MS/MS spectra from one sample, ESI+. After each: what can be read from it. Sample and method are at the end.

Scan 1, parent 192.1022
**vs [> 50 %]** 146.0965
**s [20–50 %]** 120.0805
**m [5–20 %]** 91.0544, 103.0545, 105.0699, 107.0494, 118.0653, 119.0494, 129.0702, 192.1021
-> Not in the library, but it fragments like 2-Hydroxy-N-phenylpropanamide (CC(O)C(=O)Nc1ccccc1) offset by +26.0157 = +C2H2. (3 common, 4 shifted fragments) That gives C11H13NO2 ([M+H]+). Probably C2H2 more (two carbons and a double bond); the site is not known. The scaffold is a hypothesis. Observed at 378 s.
Annotated peaks: 192.1021 precursor; 146.0965 C10H12N+; 129.0702 C10H9+; 120.0805 C8H10N+; 118.0653 C8H8N+; 105.0699 C8H9+; 103.0545 C8H7+; 91.0544 C7H7+

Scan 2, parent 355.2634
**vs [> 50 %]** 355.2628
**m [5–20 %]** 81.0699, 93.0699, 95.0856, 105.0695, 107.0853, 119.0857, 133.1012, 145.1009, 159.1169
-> Ion formula C24H35O2+; adduct and structure open. May be an in-source fragment. Observed at 366 s.
Annotated peaks: 355.2628 precursor; 159.1169 C12H15+; 145.1009 C11H13+; 133.1012 C10H13+; 119.0857 C9H11+; 107.0853 C8H11+; 105.0695 C8H9+; 95.0856 C7H11+; 93.0699 C7H9+; 81.0699 C6H9+

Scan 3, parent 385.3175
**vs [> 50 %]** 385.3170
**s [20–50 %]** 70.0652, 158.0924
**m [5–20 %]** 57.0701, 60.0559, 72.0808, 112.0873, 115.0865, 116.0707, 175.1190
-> C14:0 N-Acyl Arginine, C20H40N4O3, [M+H]+, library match (level 2). SMILES CCCCCCCCCCCCCC(=O)NC(CCCN=C(N)N)C(=O)O Chain isomers are possible. Observed at 380 s.
Annotated peaks: 385.3170 precursor; 175.1190 C6H15N4O2+; 158.0924 C6H12N3O2+; 116.0707 C5H10NO2+; 115.0865 C5H11N2O+; 112.0873 C5H10N3+; 72.0808 C4H10N+; 70.0652 C4H8N+; 57.0701 C4H9+

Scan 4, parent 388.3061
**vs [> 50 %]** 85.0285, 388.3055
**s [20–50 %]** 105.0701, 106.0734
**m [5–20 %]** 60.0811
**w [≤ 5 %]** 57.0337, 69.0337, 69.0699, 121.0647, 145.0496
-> acylcarnitine; CAR 14:0;O; C21H41NO5; [M+H]+. Observed at 372 s.
Annotated peaks: 388.3055 precursor; 121.0647 C8H9O+; 105.0701 C8H9+; 85.0285 C4H5O2+; 60.0811 C3H10N+

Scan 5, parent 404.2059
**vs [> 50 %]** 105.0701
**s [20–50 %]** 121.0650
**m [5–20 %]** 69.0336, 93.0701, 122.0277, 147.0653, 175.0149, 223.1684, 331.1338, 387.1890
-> Ion C22H30NO6+, likely [M+NH4]+ of C22H26O6; structure open. Observed at 398 s.
Ranked candidates for C22H26O6 [M+NH4]+: 0.47 Cc1ccc(C2OC3COC(c4ccc(C)cc4)OC3C(C(O)CO)O2)cc1; 0.09 Cc1ccc(C2OCC(C(O)C(O)C3COC(c4ccc(C)cc4)O3)O2)cc1; 0.04 Cc1ccccc1C1OC2COC(c3ccccc3C)OC2C(C(O)CO)O1; 0.03 Cc1ccc(C2OCC(C3OC(c4ccc(C)cc4)OC3C(O)CO)O2)cc1; 0.37 other
Annotated peaks: 147.0653 C6H11O4+; 121.0650 C8H9O+; 105.0701 C8H9+; 93.0701 C7H9+; 69.0336 C4H5O+

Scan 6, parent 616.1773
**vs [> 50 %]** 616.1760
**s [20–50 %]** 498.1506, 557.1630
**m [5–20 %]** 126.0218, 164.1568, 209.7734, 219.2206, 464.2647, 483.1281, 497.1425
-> No confident match or formula. Observed at 369 s.

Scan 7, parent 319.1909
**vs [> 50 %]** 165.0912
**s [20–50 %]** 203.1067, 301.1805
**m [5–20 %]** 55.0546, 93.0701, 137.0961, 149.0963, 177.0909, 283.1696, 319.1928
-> Ion formula C19H27O4+; adduct and structure open. Observed at 363 s.
Annotated peaks: 319.1928 precursor; 301.1805 C19H25O3+; 283.1696 C19H23O2+; 203.1067 C13H15O2+; 177.0909 C11H13O2+; 165.0912 C10H13O2+; 149.0963 C10H13O+; 137.0961 C9H13O+; 93.0701 C7H9+; 55.0546 C4H7+

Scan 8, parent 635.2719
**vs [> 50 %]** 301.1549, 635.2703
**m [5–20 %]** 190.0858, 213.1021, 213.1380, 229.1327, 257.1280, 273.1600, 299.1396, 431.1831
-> No confident match or formula. Observed at 363 s.

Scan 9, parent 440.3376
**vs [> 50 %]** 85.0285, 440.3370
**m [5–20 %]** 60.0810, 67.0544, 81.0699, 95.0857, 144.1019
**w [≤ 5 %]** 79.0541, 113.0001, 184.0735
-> Level 3: CAR 18:2;O | C25H45NO5 | [M+H]+. Only the carbons, unsaturation and extra oxygens of the chain are known. Observed at 391 s.
Annotated peaks: 440.3370 precursor; 144.1019 C7H14NO2+; 95.0857 C7H11+; 85.0285 C4H5O2+; 81.0699 C6H9+; 79.0541 C6H7+; 67.0544 C5H7+; 60.0810 C3H10N+

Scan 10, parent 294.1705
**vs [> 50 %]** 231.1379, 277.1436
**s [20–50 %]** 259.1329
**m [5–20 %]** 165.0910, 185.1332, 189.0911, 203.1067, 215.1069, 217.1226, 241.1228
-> Ion formula C16H24NO4+; adduct and structure open. Observed at 369 s.
Annotated peaks: 277.1436 C16H21O4+; 259.1329 C16H19O3+; 241.1228 C16H17O2+; 231.1379 C15H19O2+; 217.1226 C14H17O2+; 215.1069 C14H15O2+; 203.1067 C13H15O2+; 189.0911 C12H13O2+; 185.1332 C14H17+; 165.0910 C10H13O2+

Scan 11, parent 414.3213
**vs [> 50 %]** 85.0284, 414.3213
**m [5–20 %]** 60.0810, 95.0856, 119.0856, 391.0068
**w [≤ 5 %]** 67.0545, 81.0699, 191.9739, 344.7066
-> CAR 16:1;O, C23H43NO5, [M+H]+; acylcarnitine by its class-specific fragments. Observed at 383 s.
Annotated peaks: 414.3213 precursor; 119.0856 C9H11+; 95.0856 C7H11+; 85.0284 C4H5O2+; 81.0699 C6H9+; 67.0545 C5H7+; 60.0810 C3H10N+

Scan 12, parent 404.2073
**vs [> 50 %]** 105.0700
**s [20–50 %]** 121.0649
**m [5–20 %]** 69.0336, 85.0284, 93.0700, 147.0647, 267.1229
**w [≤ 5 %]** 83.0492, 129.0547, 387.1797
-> Ion C22H30NO6+, likely [M+NH4]+ of C22H26O6; structure open. Observed at 370 s.
Ranked candidates for C22H26O6 [M+NH4]+: 0.47 Cc1ccc(C2OC3COC(c4ccc(C)cc4)OC3C(C(O)CO)O2)cc1; 0.09 Cc1ccc(C2OCC(C(O)C(O)C3COC(c4ccc(C)cc4)O3)O2)cc1; 0.04 Cc1ccccc1C1OC2COC(c3ccccc3C)OC2C(C(O)CO)O1; 0.03 Cc1ccc(C2OCC(C3OC(c4ccc(C)cc4)OC3C(O)CO)O2)cc1; 0.37 other
Annotated peaks: 267.1229 C14H19O5+; 147.0647 C6H11O4+; 129.0547 C6H9O3+; 121.0649 C8H9O+; 105.0700 C8H9+; 93.0700 C7H9+; 85.0284 C4H5O2+; 83.0492 C5H7O+; 69.0336 C4H5O+

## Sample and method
Organism: Mus musculus
Acquired on: Q Exactive
Data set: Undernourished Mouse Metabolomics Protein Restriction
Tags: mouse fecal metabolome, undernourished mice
